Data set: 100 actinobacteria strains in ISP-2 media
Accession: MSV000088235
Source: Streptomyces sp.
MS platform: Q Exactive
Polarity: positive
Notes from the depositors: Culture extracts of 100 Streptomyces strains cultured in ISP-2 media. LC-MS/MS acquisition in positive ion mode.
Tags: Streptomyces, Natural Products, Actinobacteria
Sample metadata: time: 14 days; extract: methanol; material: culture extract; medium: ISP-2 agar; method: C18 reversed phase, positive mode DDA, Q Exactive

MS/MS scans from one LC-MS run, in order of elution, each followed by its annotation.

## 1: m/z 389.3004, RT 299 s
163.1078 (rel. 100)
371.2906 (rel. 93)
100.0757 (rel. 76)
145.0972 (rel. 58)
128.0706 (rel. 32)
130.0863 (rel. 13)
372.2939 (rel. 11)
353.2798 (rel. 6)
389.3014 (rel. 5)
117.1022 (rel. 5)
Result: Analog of 3-hydroxytetradecanoyl lysine (CCCCCCCCCCCC(O)CC(=O)NC(CCCCN)C(=O)O); mass difference +15.9949, +O. 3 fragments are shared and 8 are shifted. Ion C20H41N2O5+, neutral C20H40N2O5. Most simply an extra oxygen (hydroxylated or oxidized form), position undetermined. The link is tentative.
Assigned peaks: 100.0757 = C5H10NO+; 117.1022 = C5H13N2O+; 128.0706 = C6H10NO2+; 130.0863 = C6H12NO2+; 145.0972 = C6H13N2O2+; 163.1078 = C6H15N2O3+; 353.2798 = C20H37N2O3+ loss of 2 H2O; 371.2906 = C20H39N2O4+ loss of H2O; 389.3014 = precursor

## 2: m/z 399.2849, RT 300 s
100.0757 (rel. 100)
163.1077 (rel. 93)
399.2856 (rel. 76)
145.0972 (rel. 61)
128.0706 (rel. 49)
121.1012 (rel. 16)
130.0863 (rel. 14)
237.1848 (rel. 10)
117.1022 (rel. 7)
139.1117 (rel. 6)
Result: Ion formula probably C21H39N2O5+. (p = 0.73).
Assigned peaks: 100.0757 = C5H10NO+; 117.1022 = C5H13N2O+; 121.1012 = C9H13+; 128.0706 = C6H10NO2+; 130.0863 = C6H12NO2+; 139.1117 = C9H15O+; 145.0972 = C6H13N2O2+; 163.1077 = C6H15N2O3+; 237.1848 = C15H25O2+; 399.2856 = precursor

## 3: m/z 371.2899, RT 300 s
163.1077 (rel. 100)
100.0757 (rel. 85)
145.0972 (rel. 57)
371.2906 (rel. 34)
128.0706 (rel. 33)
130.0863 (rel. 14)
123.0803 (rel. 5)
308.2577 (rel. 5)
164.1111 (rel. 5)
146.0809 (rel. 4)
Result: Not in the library, but it fragments like FA 14:1 amide of lysine offset by +15.9949 = +O. 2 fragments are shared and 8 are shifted. Ion C20H39N2O4+, neutral C20H38N2O4. The formula is firmer than the structure. Possibly an in-source product of 1.
Assigned peaks: 100.0757 = C5H10NO+; 123.0803 = C8H11O+; 128.0706 = C6H10NO2+; 130.0863 = C6H12NO2+; 145.0972 = C6H13N2O2+; 146.0809 = C6H12NO3+; 163.1077 = C6H15N2O3+; 308.2577 = C19H34NO2+ loss of CH5NO2; 371.2906 = precursor

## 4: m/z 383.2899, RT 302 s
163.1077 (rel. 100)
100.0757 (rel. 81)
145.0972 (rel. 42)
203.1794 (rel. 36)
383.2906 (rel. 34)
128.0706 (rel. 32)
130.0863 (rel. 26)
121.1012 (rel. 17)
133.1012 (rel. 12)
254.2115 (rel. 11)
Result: Ion formula probably C21H39N2O4+. (p = 0.61).
Assigned peaks: 100.0757 = C5H10NO+; 121.1012 = C9H13+; 128.0706 = C6H10NO2+; 130.0863 = C6H12NO2+; 133.1012 = C10H13+; 145.0972 = C6H13N2O2+; 163.1077 = C6H15N2O3+; 203.1794 = C15H23+; 254.2115 = C15H28NO2+; 383.2906 = precursor

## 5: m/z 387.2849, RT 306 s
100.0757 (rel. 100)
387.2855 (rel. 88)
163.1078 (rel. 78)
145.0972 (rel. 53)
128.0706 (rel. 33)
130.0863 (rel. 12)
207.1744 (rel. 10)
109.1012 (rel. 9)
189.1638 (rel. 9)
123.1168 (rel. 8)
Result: Ion C20H39N2O5+, likely [M+H]+ of C20H38N2O5; structure open. (p = 0.97).
Assigned peaks: 100.0757 = C5H10NO+; 109.1012 = C8H13+; 123.1168 = C9H15+; 128.0706 = C6H10NO2+; 130.0863 = C6H12NO2+; 145.0972 = C6H13N2O2+; 163.1078 = C6H15N2O3+; 189.1638 = C14H21+; 207.1744 = C14H23O+; 387.2855 = precursor

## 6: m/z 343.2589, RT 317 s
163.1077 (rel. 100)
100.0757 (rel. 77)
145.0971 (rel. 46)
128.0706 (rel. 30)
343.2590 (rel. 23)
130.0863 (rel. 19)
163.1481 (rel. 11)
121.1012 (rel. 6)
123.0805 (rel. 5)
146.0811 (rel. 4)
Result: Level 3: related to FA 12:1 amide of lysine, with +O (+15.9949 Da). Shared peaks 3, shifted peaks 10. Ion C18H35N2O4+, neutral C18H34N2O4. Probably an extra oxygen (hydroxylated or oxidized form); the site is not known. Treat the relationship as a lead only.
Assigned peaks: 100.0757 = C5H10NO+; 121.1012 = C9H13+; 123.0805 = C8H11O+; 128.0706 = C6H10NO2+; 130.0863 = C6H12NO2+; 145.0971 = C6H13N2O2+; 146.0811 = C6H12NO3+; 163.1077 = C6H15N2O3+; 163.1481 = C12H19+; 343.2590 = precursor

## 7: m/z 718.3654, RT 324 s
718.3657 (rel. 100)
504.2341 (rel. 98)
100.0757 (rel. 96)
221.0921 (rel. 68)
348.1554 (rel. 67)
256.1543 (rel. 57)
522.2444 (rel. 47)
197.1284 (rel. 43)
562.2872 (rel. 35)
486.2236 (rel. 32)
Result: Ion C35H52N5O11+, likely [M+H]+ of C35H51N5O11; structure open. (p = 0.99).
Assigned peaks: 100.0757 = C5H10NO+; 197.1284 = C10H17N2O2+; 221.0921 = C11H13N2O3+; 348.1554 = C17H22N3O5+; 486.2236 = C25H32N3O7+; 504.2341 = C25H34N3O8+; 522.2444 = C25H36N3O9+; 562.2872 = C27H40N5O8+; 718.3657 = precursor

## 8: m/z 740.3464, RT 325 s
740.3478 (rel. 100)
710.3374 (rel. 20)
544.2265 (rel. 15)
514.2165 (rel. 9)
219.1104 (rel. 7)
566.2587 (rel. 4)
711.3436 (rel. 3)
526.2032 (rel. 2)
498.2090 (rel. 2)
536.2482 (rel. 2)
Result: Ion C35H51N5NaO11+, likely [M+Na]+ of C35H51N5O11; structure open. Another ion of the same compound would help confirm this. (p = 0.91).
Assigned peaks: 219.1104 = C10H16N2NaO2+; 710.3374 = C34H49N5NaO10+ loss of CH2O; 740.3478 = precursor

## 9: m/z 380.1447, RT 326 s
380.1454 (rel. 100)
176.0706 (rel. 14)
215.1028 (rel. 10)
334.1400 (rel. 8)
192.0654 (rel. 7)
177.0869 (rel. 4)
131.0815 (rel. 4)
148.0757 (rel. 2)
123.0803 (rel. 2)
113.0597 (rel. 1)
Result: Ion C17H22N3O7+, likely [M+H]+ of C17H21N3O7; structure open. (p = 0.76).
Assigned peaks: 113.0597 = C6H9O2+; 123.0803 = C8H11O+; 131.0815 = C5H11N2O2+; 148.0757 = C9H10NO+; 176.0706 = C10H10NO2+; 177.0869 = C6H13N2O4+; 192.0654 = C10H10NO3+; 215.1028 = C9H15N2O4+; 334.1400 = C16H20N3O5+ loss of CH2O2; 380.1454 = precursor

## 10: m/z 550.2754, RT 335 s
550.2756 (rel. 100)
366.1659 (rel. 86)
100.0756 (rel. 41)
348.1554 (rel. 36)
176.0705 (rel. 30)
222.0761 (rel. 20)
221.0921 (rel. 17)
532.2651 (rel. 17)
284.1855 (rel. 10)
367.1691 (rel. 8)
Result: Ion C27H40N3O9+, likely [M+H]+ of C27H39N3O9; structure open. (p = 0.98).
Assigned peaks: 100.0756 = C5H10NO+; 176.0705 = C10H10NO2+; 221.0921 = C11H13N2O3+; 222.0761 = C11H12NO4+; 284.1855 = C15H26NO4+; 348.1554 = C17H22N3O5+; 366.1659 = C17H24N3O6+; 532.2651 = C27H38N3O8+ loss of H2O; 550.2756 = precursor
Possible structures for C27H39N3O9 [M+H]+ (probability): CC1OC(c2ccccc2O)=NC1C(=O)NC(CCCCN(O)C(=O)CCCCCCCCC(=O)O)C(=O)O (in silico): 0.08; CC1(C(=O)NC(CCCCN(O)C(=O)CCCCCCCCC(=O)O)C(=O)O)COC(c2ccccc2O)=N1 (in silico): 0.05; something else: 0.87

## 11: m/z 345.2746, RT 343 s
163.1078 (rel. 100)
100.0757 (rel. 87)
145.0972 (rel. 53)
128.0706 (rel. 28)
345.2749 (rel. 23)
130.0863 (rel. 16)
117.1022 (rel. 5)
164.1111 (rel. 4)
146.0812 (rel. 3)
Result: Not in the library, but it fragments like Lys-C12:0 (CCCCCCCCCCCC(=O)NC(CCCCN)C(=O)O) offset by +15.9949 = +O. 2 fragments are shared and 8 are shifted. Likely C18H36N2O4, observed as [M+H]+. Most simply an extra oxygen (hydroxylated or oxidized form), position undetermined. The link is tentative.
Assigned peaks: 100.0757 = C5H10NO+; 117.1022 = C5H13N2O+; 128.0706 = C6H10NO2+; 130.0863 = C6H12NO2+; 145.0972 = C6H13N2O2+; 146.0812 = C6H12NO3+; 163.1078 = C6H15N2O3+; 345.2749 = precursor

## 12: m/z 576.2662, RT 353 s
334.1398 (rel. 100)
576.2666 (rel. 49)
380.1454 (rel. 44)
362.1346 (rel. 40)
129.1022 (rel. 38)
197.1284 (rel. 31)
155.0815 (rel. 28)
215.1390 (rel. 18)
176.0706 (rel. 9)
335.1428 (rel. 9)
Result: Ion C27H38N5O9+, likely [M+H]+ of C27H37N5O9; structure open. (p = 0.91).
Assigned peaks: 129.1022 = C6H13N2O+; 155.0815 = C7H11N2O2+; 176.0706 = C10H10NO2+; 197.1284 = C10H17N2O2+; 215.1390 = C10H19N2O3+; 334.1398 = C16H20N3O5+; 362.1346 = C17H20N3O6+; 380.1454 = C17H22N3O7+; 576.2666 = precursor

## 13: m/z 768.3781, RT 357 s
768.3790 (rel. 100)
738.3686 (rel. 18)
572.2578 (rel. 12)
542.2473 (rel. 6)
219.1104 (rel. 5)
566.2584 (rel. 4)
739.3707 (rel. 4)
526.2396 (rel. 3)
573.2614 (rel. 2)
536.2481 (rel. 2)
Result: Ion C37H55N5NaO11+, likely [M+Na]+ of C37H55N5O11; structure open. Another ion of the same compound would help confirm this. (p = 0.90).
Assigned peaks: 219.1104 = C10H16N2NaO2+; 738.3686 = C36H53N5NaO10+ loss of CH2O; 768.3790 = precursor

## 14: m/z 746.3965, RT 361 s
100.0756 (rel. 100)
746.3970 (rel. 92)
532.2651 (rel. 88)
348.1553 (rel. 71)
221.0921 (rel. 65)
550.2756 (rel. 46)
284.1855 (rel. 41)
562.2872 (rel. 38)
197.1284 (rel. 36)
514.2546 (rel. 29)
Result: Ion C37H56N5O11+, likely [M+H]+ of C37H55N5O11; structure open. (p = 0.98).
Assigned peaks: 100.0756 = C5H10NO+; 197.1284 = C10H17N2O2+; 221.0921 = C11H13N2O3+; 348.1553 = C17H22N3O5+; 514.2546 = C27H36N3O7+; 532.2651 = C27H38N3O8+; 550.2756 = C27H40N3O9+; 562.2872 = C27H40N5O8+; 746.3970 = precursor

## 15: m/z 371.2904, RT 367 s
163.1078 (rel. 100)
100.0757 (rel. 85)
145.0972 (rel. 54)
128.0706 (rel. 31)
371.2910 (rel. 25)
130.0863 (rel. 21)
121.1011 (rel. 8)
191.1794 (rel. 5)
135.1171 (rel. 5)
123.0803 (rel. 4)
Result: Level 3: related to FA 14:1 amide of lysine, with +O (+15.9949 Da). 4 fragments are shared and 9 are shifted. Formula C20H38N2O4, [M+H]+. The link is tentative.
Assigned peaks: 100.0757 = C5H10NO+; 121.1011 = C9H13+; 123.0803 = C8H11O+; 128.0706 = C6H10NO2+; 130.0863 = C6H12NO2+; 135.1171 = C10H15+; 145.0972 = C6H13N2O2+; 163.1078 = C6H15N2O3+; 191.1794 = C14H23+; 371.2910 = precursor

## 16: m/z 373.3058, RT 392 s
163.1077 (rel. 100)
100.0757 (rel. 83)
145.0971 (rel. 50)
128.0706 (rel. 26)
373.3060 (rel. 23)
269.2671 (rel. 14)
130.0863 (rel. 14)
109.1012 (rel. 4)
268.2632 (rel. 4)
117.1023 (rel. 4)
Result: Ion C20H41N2O4+, likely [M+H]+ of C20H40N2O4; structure open. (p = 0.99).
Assigned peaks: 100.0757 = C5H10NO+; 128.0706 = C6H10NO2+; 130.0863 = C6H12NO2+; 145.0971 = C6H13N2O2+; 163.1077 = C6H15N2O3+; 373.3060 = precursor

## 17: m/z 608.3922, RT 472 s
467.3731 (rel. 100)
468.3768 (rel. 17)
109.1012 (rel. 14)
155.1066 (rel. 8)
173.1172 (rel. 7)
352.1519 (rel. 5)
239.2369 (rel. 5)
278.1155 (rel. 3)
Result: Ion formula C30H59NO9P+; adduct and structure open. (p = 1.00).
Assigned peaks: 109.1012 = C8H13+; 155.1066 = C9H15O2+; 173.1172 = C9H17O3+; 239.2369 = C16H31O+; 352.1519 = C14H27NO7P+; 467.3731 = C28H51O5+

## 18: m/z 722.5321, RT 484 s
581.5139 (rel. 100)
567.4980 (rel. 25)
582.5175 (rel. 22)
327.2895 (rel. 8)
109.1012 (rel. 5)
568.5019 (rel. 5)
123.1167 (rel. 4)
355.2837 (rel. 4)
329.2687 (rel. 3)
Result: Ion formula C38H77NO9P+; adduct and structure open. Class: Glycerophospholipids. (p = 0.91).
Assigned peaks: 109.1012 = C8H13+; 123.1167 = C9H15+; 327.2895 = C20H39O3+; 567.4980 = C35H67O5+; 581.5139 = C36H69O5+

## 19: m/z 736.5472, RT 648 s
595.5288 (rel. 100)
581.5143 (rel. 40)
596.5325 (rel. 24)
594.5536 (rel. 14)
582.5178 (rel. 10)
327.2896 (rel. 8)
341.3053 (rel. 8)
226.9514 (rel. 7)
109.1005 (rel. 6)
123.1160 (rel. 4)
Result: Ion formula C39H79NO9P+; adduct and structure open. (p = 0.95).
Assigned peaks: 109.1005 = C8H13+; 123.1160 = C9H15+; 327.2896 = C20H39O3+; 341.3053 = C21H41O3+; 581.5143 = C36H69O5+; 595.5288 = C37H71O5+
